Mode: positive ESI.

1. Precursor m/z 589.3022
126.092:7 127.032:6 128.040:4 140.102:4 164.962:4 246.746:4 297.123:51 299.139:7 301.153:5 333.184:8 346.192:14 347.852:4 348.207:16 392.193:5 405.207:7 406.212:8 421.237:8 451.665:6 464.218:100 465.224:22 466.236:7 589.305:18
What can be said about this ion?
Ion C33H41N4O6+, likely [M+H]+ of C33H40N4O6; structure open. Class: Tetrapyrroles and derivatives. Estimated probability 0.94. RT 4.3 min.
Structure candidates for C33H40N4O6 [M+H]+, most likely first: CCC1=C(C)C(C=c2[nH]c(=Cc3[nH]c(CC4NC(=O)C(C)=C4CC)c(C)c3CCC(=O)O)c(CCC(=O)O)c2C)=NC1=O (0.30); other (0.70)

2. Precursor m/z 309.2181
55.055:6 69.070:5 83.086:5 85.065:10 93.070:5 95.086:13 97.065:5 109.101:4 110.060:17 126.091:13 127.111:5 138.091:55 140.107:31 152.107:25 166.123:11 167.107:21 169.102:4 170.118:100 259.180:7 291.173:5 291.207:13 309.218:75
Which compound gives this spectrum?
Ion formula C17H29N2O3+; adduct and structure open. Estimated probability 0.92. RT 4.4 min.

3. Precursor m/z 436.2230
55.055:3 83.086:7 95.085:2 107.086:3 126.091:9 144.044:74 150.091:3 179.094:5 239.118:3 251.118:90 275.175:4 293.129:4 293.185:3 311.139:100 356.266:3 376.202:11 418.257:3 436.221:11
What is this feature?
Ion formula C25H30N3O4+; adduct and structure open. Class: Indoles and derivatives. Estimated probability 0.94. RT 4.4 min.

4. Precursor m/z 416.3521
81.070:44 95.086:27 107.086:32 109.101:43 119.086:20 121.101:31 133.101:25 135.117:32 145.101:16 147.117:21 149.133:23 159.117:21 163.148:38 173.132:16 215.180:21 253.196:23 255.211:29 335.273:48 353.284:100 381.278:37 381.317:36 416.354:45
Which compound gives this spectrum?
Peaks explained: 353.284 C25H37O+, 335.273 C25H35+. Ion formula C27H46NO2+; adduct and structure open. Class: Steroids and steroid derivatives. Estimated probability 0.95. RT 4.4 min.

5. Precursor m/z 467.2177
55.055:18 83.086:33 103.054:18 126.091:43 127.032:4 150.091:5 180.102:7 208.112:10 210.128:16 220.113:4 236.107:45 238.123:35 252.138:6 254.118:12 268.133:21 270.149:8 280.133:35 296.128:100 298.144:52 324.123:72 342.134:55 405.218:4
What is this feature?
Peaks explained: 342.134 C19H20NO5+, 324.123 C19H18NO4+, 298.144 C18H20NO3+, 296.128 C18H18NO3+. Ion formula C26H31N2O6+; adduct and structure open. Estimated probability 0.95. RT 4.4 min.

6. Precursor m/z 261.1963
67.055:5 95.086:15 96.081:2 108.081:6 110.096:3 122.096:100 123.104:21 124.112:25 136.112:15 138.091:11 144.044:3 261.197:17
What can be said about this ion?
Main product ions: 124.112 C8H14N+, 122.096 C8H12N+, 95.086 C7H11+. Ion formula C16H25N2O+; adduct and structure open. Estimated probability 0.98. RT 4.4 min.

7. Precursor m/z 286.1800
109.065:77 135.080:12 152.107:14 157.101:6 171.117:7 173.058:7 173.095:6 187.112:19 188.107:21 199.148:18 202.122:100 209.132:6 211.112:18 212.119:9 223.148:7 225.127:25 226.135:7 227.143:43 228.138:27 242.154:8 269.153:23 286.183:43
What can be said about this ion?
Peaks explained: 227.143 C16H19O+, 202.122 C13H16NO+, 109.065 C7H9O+. Ion formula probably C18H24NO2+. Estimated probability 0.87. RT 4.5 min.

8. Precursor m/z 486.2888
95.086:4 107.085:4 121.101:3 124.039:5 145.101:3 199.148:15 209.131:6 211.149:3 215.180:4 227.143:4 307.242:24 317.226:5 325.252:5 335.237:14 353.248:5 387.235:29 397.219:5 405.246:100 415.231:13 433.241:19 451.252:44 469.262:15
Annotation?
Peaks explained: 451.252 C25H39O5S+, 405.246 C24H37O3S+. Ion formula C25H44NO6S+; adduct and structure open. Class: Steroids and steroid derivatives. Estimated probability 0.97. RT 4.5 min.

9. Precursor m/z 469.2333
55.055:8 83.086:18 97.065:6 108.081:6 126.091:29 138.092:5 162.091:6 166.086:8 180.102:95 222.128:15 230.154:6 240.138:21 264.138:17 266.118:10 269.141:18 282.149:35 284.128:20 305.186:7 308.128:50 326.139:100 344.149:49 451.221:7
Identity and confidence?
Ion formula probably C26H33N2O6+. Estimated probability 0.70. RT 4.5 min.

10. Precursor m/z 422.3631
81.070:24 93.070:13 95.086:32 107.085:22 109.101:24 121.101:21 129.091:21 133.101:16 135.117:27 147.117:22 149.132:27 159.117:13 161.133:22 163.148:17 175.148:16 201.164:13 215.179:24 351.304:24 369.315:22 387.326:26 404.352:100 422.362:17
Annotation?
Ion formula C26H48NO3+; adduct and structure open. Class: Steroids and steroid derivatives. Estimated probability 0.99. RT 4.5 min.

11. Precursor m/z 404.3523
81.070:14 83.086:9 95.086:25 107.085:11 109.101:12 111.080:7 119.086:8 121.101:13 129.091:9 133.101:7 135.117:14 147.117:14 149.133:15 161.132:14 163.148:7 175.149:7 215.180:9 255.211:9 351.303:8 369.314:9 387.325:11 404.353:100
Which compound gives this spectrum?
Fragments: 161.132 C12H17+, 149.133 C11H17+, 109.101 C8H13+, 107.085 C8H11+, 95.086 C7H11+, 81.070 C6H9+. Ion formula C26H46NO2+; adduct and structure open. Class: Steroids and steroid derivatives. Estimated probability 0.99. RT 4.5 min.

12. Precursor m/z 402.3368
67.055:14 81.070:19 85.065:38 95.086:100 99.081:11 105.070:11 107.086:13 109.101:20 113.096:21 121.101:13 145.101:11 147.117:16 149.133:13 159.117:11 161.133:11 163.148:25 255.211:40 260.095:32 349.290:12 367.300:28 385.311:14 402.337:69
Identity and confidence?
Peaks explained: 255.211 C19H27+, 95.086 C7H11+. Ion formula C26H44NO2+; adduct and structure open. Estimated probability 0.91. RT 4.5 min.

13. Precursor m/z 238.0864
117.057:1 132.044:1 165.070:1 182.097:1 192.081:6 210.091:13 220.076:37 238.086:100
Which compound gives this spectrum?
Ion C15H12NO2+, likely [M+H]+ of C15H11NO2; structure open. Estimated probability 0.94. RT 4.5 min.
Structure candidates for C15H11NO2 [M+H]+, most likely first: 3-[(2-hydroxyphenyl)methylidene]-1H-indol-2-one, O=C1Nc2ccccc2C1=Cc1ccccc1O (0.10); 3-[(4-hydroxyphenyl)methylidene]-1H-indol-2-one, O=C1Nc2ccccc2C1=Cc1ccc(O)cc1 (0.07); 2-[(2-hydroxyphenyl)methylidene]-1H-indol-3-one, O=C1C(=Cc2ccccc2O)Nc2ccccc21 (0.04); other (0.79)

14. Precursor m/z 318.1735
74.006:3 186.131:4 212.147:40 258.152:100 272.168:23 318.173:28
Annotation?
Fragment formulas: 272.168 C14H26NO2S+, 258.152 C13H24NO2S+, 212.147 C12H22NS+. Ion C15H28NO4S+, likely [M+H]+ of C15H27NO4S; structure open. Class: Carboxylic acids and derivatives. Estimated probability 0.82. RT 4.6 min.

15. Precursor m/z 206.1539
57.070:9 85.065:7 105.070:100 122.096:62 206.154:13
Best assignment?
Ion C13H20NO+, likely [M+H]+ of C13H19NO; structure open. Class: Fatty Acyls. Estimated probability 1.00. RT 4.6 min.
Structure candidates for C13H19NO [M+H]+, most likely first: N-(2-phenylethyl)pentanamide, CCCCC(=O)NCCc1ccccc1 (0.19); 3-methyl-n-(2-phenylethyl)butanamide, CC(C)CC(=O)NCCc1ccccc1 (0.19); 2-Methylbutyric acid 2-phenylethylamide, CCC(C)C(=O)NCCc1ccccc1 (0.03); other (0.59)

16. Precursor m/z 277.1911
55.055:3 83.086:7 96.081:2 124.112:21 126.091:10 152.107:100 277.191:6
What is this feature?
Ion formula probably C16H25N2O2+. Estimated probability 0.51. RT 4.6 min.

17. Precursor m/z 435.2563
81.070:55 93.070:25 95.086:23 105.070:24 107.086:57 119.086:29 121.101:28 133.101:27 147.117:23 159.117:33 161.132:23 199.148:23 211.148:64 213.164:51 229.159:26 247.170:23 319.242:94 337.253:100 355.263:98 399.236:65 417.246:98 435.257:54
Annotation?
Fragments: 417.246 C25H37O3S+, 355.263 C24H35O2+, 337.253 C24H33O+. Ion formula probably C25H39O4S+. Estimated probability 0.70. RT 4.7 min.

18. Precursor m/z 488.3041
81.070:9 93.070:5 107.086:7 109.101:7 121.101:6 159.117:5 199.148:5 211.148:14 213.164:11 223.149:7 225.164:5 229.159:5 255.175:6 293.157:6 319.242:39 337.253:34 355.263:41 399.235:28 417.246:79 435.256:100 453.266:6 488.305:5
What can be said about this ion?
Main product ions: 435.256 C25H39O4S+, 417.246 C25H37O3S+, 399.235 C25H35O2S+, 355.263 C24H35O2+, 337.253 C24H33O+, 319.242 C24H31+. Ion formula probably C25H46NO6S+. Class: Steroids and steroid derivatives. Estimated probability 0.80. RT 4.7 min.

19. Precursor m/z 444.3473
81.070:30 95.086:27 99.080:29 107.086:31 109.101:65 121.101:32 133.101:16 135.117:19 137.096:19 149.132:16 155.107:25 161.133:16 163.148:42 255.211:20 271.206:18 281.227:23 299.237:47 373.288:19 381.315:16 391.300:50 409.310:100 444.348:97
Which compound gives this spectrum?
Fragments: 409.310 C28H41O2+, 109.101 C8H13+. Ion C28H46NO3+, likely [M+NH4]+ of C28H42O3; structure open. Class: Steroids and steroid derivatives. Estimated probability 0.78. RT 4.8 min.

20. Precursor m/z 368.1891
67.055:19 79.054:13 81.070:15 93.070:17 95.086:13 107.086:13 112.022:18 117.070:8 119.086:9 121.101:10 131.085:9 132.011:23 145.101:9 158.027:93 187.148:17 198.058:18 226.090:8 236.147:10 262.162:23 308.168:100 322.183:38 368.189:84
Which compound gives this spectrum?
Ion C19H30NO4S+, likely [M+H]+ of C19H29NO4S; structure open. Estimated probability 0.71. RT 4.8 min.

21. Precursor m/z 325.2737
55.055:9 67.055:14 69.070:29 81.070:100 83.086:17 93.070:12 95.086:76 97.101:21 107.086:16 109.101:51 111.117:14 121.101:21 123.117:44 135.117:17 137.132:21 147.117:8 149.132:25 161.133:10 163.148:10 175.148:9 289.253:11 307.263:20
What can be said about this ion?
Main product ions: 95.086 C7H11+, 81.070 C6H9+. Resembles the [M+H]+ spectrum of FA 20:2 (m/z 309.2788); the precursor differs by +O. Formula C20H36O3, [M+H]+. Probably an extra oxygen (hydroxylated or oxidized form); the site is not known. The formula is firmer than the structure. RT 4.9 min.

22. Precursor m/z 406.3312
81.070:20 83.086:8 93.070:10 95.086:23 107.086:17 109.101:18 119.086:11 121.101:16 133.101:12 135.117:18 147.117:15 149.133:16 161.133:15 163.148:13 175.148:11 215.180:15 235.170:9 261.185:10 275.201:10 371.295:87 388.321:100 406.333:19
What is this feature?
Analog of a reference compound (CC(CCC(=O)O)C1CCC2C3C(O)CC4CC(NN)CCC4(C)C3CCC12C); mass difference -0.9952, +CH -N. That gives C25H43NO3 ([M+H]+). The link is tentative. RT 4.9 min.

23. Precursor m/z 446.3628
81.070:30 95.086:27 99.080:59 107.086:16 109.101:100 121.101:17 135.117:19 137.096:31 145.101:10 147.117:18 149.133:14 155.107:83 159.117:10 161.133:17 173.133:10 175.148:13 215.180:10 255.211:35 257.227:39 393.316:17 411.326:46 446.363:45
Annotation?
Assigned ions: 155.107 C9H15O2+, 109.101 C8H13+, 99.080 C6H11O+. Ion formula C28H48NO3+; adduct and structure open. Class: Steroids and steroid derivatives. Estimated probability 0.99. RT 4.9 min.

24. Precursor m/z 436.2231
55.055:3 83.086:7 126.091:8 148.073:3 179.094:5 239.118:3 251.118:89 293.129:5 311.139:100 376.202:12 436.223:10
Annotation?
Ion C25H30N3O4+, likely [M+H]+ of C25H29N3O4; structure open. Estimated probability 0.70. RT 5.0 min.

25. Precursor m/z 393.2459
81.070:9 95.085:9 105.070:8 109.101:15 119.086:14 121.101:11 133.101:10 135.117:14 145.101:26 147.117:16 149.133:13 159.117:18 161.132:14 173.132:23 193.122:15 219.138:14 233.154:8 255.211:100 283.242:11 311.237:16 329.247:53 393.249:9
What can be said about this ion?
Precursor ion composition C23H37O3S+; no structure assigned. RT 5.0 min.

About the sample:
Source given for the study: environmental samples
MS platform: Q Exactive
Sample: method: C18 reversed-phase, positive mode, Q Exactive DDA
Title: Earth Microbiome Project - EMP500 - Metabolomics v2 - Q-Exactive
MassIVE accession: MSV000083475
